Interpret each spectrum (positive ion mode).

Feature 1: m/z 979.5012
main peaks (above 20% of base peak) at m/z 321.1829 381.2039 441.2245 501.2471 502.2491.
other peaks (below 20%) at m/z 299.2009 [C20H27O2+] 322.1855 382.2057 442.2261 503.2501.
-> Composition C52H76NaO16+; not identified further. Likely class: Prenol lipids. Confidence 0.96. It comes off at 7.0 min.

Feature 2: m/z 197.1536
main peaks (above 20% of base peak) at m/z 95.0847 [C7H11+] 119.0858 [C9H11+] 133.1009 [C10H13+] 135.1173 [C10H15+] 137.1327 [C10H17+] 161.1328 [C12H17+] 179.1426 [C12H19O+].
other peaks (below 20%) at m/z 105.0693 [C8H9+] 123.0788 162.1357.
-> Composition C12H21O2+; not identified further. Confidence 1.00. It comes off at 3.9 min.

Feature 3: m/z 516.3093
main peaks (above 20% of base peak) at m/z 154.1204 255.1718 [C13H23N2O3+] 301.1585 [C14H25N2O3S+] 319.1685 [C14H27N2O4S+] 345.1847 [C16H29N2O4S+].
other peaks (below 20%) at m/z 170.1518 198.1507 237.1605 [C13H21N2O2+] 320.1696 516.3086 [precursor].
-> Ion C25H46N3O6S+, likely [M+H]+ of C25H45N3O6S; structure open. Confidence 0.97. It comes off at 3.3 min.
Chance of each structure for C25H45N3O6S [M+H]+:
  Carmaphycin A, CCCCCC(=O)NC(C(=O)NC(CC[S+](C)[O-])C(=O)NC(CC(C)C)C(=O)C1(C)CO1)C(C)C: 0.24
  none of these: 0.76

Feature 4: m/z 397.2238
main peaks (above 20% of base peak) at m/z 153.0545 [C8H9O3+] 168.0787 [C9H12O3+•] 197.0815 [C10H13O4+] 223.0968 [C12H15O4+] 347.1863 [C20H27O5+] 379.2123 [C21H31O6+] 397.2241 [precursor].
other peaks (below 20%) at m/z 163.0753 [C10H11O2+] 169.0835 221.1175 [C13H17O3+].
-> Ion C21H33O7+, likely [M+H]+ of C21H32O7; structure open. Confidence 0.92. It comes off at 3.0 min.

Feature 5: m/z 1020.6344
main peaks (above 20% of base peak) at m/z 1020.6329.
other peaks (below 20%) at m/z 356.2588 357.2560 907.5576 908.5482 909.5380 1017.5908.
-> No annotation. It comes off at 6.6 min.

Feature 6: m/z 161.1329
main peaks (above 20% of base peak) at m/z 105.0698 [C8H9+] 119.0859 [C9H11+] 133.1011 [C10H13+] 161.1325 [precursor].
other peaks (below 20%) at m/z 91.0532 [C7H7+] 97.9674 117.0703 [C9H9+] 131.0866 132.0943 [C10H12+•] 134.1037.
-> Composition C12H17+; not identified further. Confidence 0.99. It comes off at 3.9 min.

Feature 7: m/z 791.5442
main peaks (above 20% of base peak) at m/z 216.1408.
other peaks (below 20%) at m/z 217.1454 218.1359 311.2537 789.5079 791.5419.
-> Unknown. It comes off at 9.6 min.

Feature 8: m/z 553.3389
main peaks (above 20% of base peak) at m/z 134.0959 [C9H12N+] 310.1449 [C19H20NO3+] 423.2262 [C25H31N2O4+] 536.3120 [C31H42N3O5+] 537.3151.
other peaks (below 20%) at m/z 135.0984 196.1326 [C11H18NO2+] 244.1333 [C15H18NO2+] 424.2309 553.3391 [precursor].
-> Ion C31H45N4O5+, likely [M+NH4]+ of C31H41N3O5; structure open. Confidence 0.95. It comes off at 2.9 min.

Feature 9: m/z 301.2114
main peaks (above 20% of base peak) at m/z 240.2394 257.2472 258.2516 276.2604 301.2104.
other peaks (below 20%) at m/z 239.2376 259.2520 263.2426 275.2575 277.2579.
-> No annotation. It comes off at 8.7 min.

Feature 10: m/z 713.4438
main peaks (above 20% of base peak) at m/z 600.3629 601.3639 713.4438 [precursor].
other peaks (below 20%) at m/z 220.0962 [C12H14NO3+] 290.1729 366.2576 [C16H36N3O6+] 368.1742 490.2497 [C23H37N3NaO7+] 503.3056 602.3606.
-> Ion C37H62N4NaO8+, likely [M+Na]+ of C37H62N4O8; structure open. Likely class: Peptidomimetics. Confidence 0.97. It comes off at 6.7 min.
Chance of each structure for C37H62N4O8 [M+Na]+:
  C=CCCCC1OC(=O)C(C(C)C)N(C)C(=O)C2CCCN2C(=O)C(C(C)C)OC(=O)C(C(C)CC)N(C)C(=O)C(C(C)C)NC(=O)C1C (in silico): 0.10
  none of these: 0.90

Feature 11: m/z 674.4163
main peaks (above 20% of base peak) at m/z 130.0870 [C6H12NO2+] 228.1608 [C12H22NO3+] 313.2505 398.2664 674.4162 [precursor].
other peaks (below 20%) at m/z 314.2528 341.2446 [C18H33N2O4+] 399.2688 517.3387 545.3340.
-> Ion C35H56N5O8+, likely [M+H]+ of C35H55N5O8; structure open. Confidence 0.99. It comes off at 3.1 min.

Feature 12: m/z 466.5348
main peaks (above 20% of base peak) at m/z 466.5358 [precursor].
other peaks (below 20%) at m/z 242.2835 [C16H36N+] 464.3020.
-> Composition C32H68N+; not identified further. Likely class: Organonitrogen compounds. Confidence 0.92. It comes off at 10.0 min.

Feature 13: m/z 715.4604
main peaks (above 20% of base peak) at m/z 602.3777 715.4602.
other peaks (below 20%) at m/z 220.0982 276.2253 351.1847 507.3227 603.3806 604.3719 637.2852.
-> Ion C37H64N4NaO8+, likely [M+Na]+ of C37H64N4O8; structure open. Likely class: Peptidomimetics. Confidence 0.91. It comes off at 7.3 min.
Chance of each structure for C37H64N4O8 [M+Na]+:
  CCCCCCC1OC(=O)C(C(C)C)N(C)C(=O)C2CCCN2C(=O)C(C(C)C)OC(=O)C(C(C)C)N(C)C(=O)C(C(C)C)NC(=O)C1C (in silico): 0.06
  Veraguamide I, (rel)-, CCCCCC1OC(=O)C(C(C)C)N(C)C(=O)C2CCCN2C(=O)C(C(C)CC)OC(=O)C(C(C)C)N(C)C(=O)C(C(C)C)N=C(O)C1C: 0.06
  CCCCCC1OC(=O)C(C(C)C)N(C)C(=O)C2CCCN2C(=O)C(C(C)C)OC(=O)C(C(C)CC)N(C)C(=O)C(C(C)C)NC(=O)C1C (in silico): 0.05
  none of these: 0.83

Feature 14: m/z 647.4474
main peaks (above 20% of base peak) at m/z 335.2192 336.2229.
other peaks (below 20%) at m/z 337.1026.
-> Composition C36H64NaO8+; not identified further. Confidence 0.98. It comes off at 6.9 min.

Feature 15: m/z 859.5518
main peaks (above 20% of base peak) at m/z 114.1280 [C7H16N+] 569.3907 859.5515 [precursor].
other peaks (below 20%) at m/z 134.0964 [C9H12N+] 160.1329 [C8H18NO2+] 291.1678 413.3000 484.3748 [C26H50N3O5+] 512.3683 730.4743.
-> Ion C45H75N6O10+, likely [M+H]+ of C45H74N6O10; structure open. Confidence 0.92. It comes off at 3.2 min.

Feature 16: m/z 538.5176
main peaks (above 20% of base peak) at m/z 208.2049 [C14H26N+] 264.2683 [C18H34N+] 265.2718 520.5077 [C34H66NO2+] 521.5090.
other peaks (below 20%) at m/z 236.2365 [C16H30N+] 252.2689 [C17H34N+] 282.2783 [C18H36NO+] 502.4966 [C34H64NO+] 535.2672.
-> Head-group and chain ions give ceramide: Cer 18:1;O2/16:0, C34H67NO3, [M+H]+. Double-bond positions are not determined. It comes off at 9.3 min.

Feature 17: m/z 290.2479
main peaks (above 20% of base peak) at m/z 290.2487 [precursor].
other peaks (below 20%) at m/z 109.1034 138.0920 [C8H12NO+] 163.1080 165.1631 [C12H21+] 191.1793 [C14H23+] 194.1538 [C12H20NO+] 205.1982 208.1697 [C13H22NO+] 233.1905 [C16H25O+].
-> Composition C19H32NO+; not identified further. Confidence 0.98. It comes off at 7.5 min.

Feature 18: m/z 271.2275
main peaks (above 20% of base peak) at m/z 133.1002 [C10H13+] 193.1963 [C14H25+] 217.1940 [C16H25+] 235.2056 [C16H27O+].
other peaks (below 20%) at m/z 119.0848 [C9H11+] 121.1020 [C9H13+] 147.1163 [C11H15+] 161.1326 191.1792 [C14H23+] 236.2101.
-> Ion formula probably C16H31O3+. Confidence 0.81. It comes off at 5.2 min.

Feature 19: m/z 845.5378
main peaks (above 20% of base peak) at m/z 134.0952 219.1131 [C12H15N2O2+] 470.3564 845.5367 [precursor].
other peaks (below 20%) at m/z 100.1121 [C6H14N+] 191.1166 291.1686 471.3607 555.3728 716.4560 [C38H62N5O8+].
-> Ion C44H73N6O10+, likely [M+H]+ of C44H72N6O10; structure open. Confidence 0.97. It comes off at 3.2 min.

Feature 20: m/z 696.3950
main peaks (above 20% of base peak) at m/z 523.2545 [C26H36N4NaO6+] 583.3114 696.3936 [precursor].
other peaks (below 20%) at m/z 262.1430 479.2261 [C24H32N4NaO5+] 480.2265 524.2531 539.3167 565.2964 [C29H42N4NaO6+] 584.3114.
-> Ion C35H55N5NaO8+, likely [M+Na]+ of C35H55N5O8; structure open. Another ion of the same compound would help confirm this. Confidence 0.92. It comes off at 3.1 min.

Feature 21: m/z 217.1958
main peaks (above 20% of base peak) at m/z 119.0866 [C9H11+] 147.1169 [C11H15+] 161.1322 [C12H17+] 217.1948 [precursor].
other peaks (below 20%) at m/z 91.0545 [C7H7+] 105.0693 [C8H9+] 109.1004 [C8H13+] 121.0998 133.1032 135.1166 [C10H15+].
-> Composition C16H25+; not identified further. Confidence 1.00. It comes off at 5.2 min.

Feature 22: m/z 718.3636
main peaks (above 20% of base peak) at m/z 186.1124 [C9H16NO3+] 514.2905.
other peaks (below 20%) at m/z 140.1054 168.1011 187.1164 353.2068 515.2975 715.3367 716.3345 718.3632 [precursor].
-> Ion C40H45FN9O3+; neutral C40H44FN9O3, RDBE 23; structure open. It comes off at 4.5 min.

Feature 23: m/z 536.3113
main peaks (above 20% of base peak) at m/z 120.0816 [C8H10N+] 196.1331 [C11H18NO2+] 244.1322 [C15H18NO2+] 409.2110 [C24H29N2O4+] 522.2959 [C30H40N3O5+].
other peaks (below 20%) at m/z 134.0966 [C9H12N+] 216.1387 [C14H18NO+] 234.1488 [C14H20NO2+] 296.1281 [C18H18NO3+] 523.2971.
-> Composition C31H42N3O5+; not identified further. Another ion of the same compound would help confirm this. Confidence 0.91. It comes off at 2.9 min.

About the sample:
Source: Cyanobacteria
Instrument: maXis
Dataset: Cyanobacteria Plate 32 33 34
